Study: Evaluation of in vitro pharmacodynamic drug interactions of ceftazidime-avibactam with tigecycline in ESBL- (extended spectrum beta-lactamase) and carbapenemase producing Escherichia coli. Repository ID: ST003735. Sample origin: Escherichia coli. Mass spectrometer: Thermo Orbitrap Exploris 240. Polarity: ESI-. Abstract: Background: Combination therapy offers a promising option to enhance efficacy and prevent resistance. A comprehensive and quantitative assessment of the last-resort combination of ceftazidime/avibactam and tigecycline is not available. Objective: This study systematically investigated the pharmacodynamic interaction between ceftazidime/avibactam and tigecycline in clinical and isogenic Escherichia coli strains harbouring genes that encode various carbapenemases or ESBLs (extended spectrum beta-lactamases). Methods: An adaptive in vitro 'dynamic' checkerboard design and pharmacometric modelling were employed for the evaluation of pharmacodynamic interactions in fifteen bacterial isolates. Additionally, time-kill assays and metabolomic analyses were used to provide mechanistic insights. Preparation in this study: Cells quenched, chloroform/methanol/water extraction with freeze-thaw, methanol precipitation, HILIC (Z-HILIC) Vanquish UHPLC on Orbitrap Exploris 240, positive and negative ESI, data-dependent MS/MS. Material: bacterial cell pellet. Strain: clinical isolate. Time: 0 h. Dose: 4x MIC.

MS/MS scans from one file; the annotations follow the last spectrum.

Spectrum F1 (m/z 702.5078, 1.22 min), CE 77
strong (>30%): 255.233 [C16H31O2-] 267.233 [C17H31O2-]
medium (5-30%): 78.959 [O3P-] 140.012 [C2H7NO4P-] 253.218 [C16H29O2-]
weak (<5%): 281.249 [C18H33O2-]
Spectrum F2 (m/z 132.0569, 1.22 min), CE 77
strong (>30%): 67.030 [C3H3N2- loss of C4H3N] 91.030 [C5H3N2- loss of C2H3N] 105.046 [C6H5N2- loss of HCN] 132.057 [C7H6N3- (precursor)]
medium (5-30%): 41.014 50.004 [C3N- loss of C4H6N2] 65.015 [C3HN2- loss of C4H5N] 80.962 81.046 92.887 101.934 114.031
Spectrum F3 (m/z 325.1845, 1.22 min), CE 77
strong (>30%): 325.185 [C18H29O3S- (precursor)]
medium (5-30%): 79.957 119.050 [C8H7O-] 183.012 [C8H7O3S- loss of C10H22]
weak (<5%): 93.035 [C6H5O-] 184.018
Spectrum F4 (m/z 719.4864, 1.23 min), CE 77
strong (>30%): 253.217 [C16H29O2-] 255.233 [C16H31O2-]
medium (5-30%): 78.959 [O3P-] 152.996 [C3H6O5P-] 281.249 [C18H33O2-] 719.487 [C38H72O10P- (precursor)]
Spectrum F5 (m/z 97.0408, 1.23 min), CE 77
strong (>30%): 82.017 [C3H2N2O-•] 97.041 [C4H5N2O- (precursor)]
medium (5-30%): 67.030 [C3H3N2- loss of CH2O] 78.959

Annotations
F1 (702.5078): Lipid: PE 16:0_17:1 (C38H74NO8P, [M-H]-).
F2 (132.0569): Ion formula C7H6N3-; adduct and structure open.
F3 (325.1845): Likely formula C18H30O3S ([M-H]-, ion C18H29O3S-). Class: Benzene and substituted derivatives.
Possible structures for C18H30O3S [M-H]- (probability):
- 4-dodecan-3-ylbenzenesulfonic acid, CCCCCCCCCC(CC)c1ccc(S(=O)(=O)O)cc1, p=0.14
- 2-dodecan-3-ylbenzenesulfonic acid, CCCCCCCCCC(CC)c1ccccc1S(=O)(=O)O, p=0.05
- 4-dodecan-2-ylbenzenesulfonic acid, CCCCCCCCCCC(C)c1ccc(S(=O)(=O)O)cc1, p=0.05
- none of these, p=0.76
F4 (719.4864): Lipid: PG 16:0_16:1 (C38H73O10P, [M-H]-).
F5 (97.0408): Likely formula C4H6N2O ([M-H]-, ion C4H5N2O-).
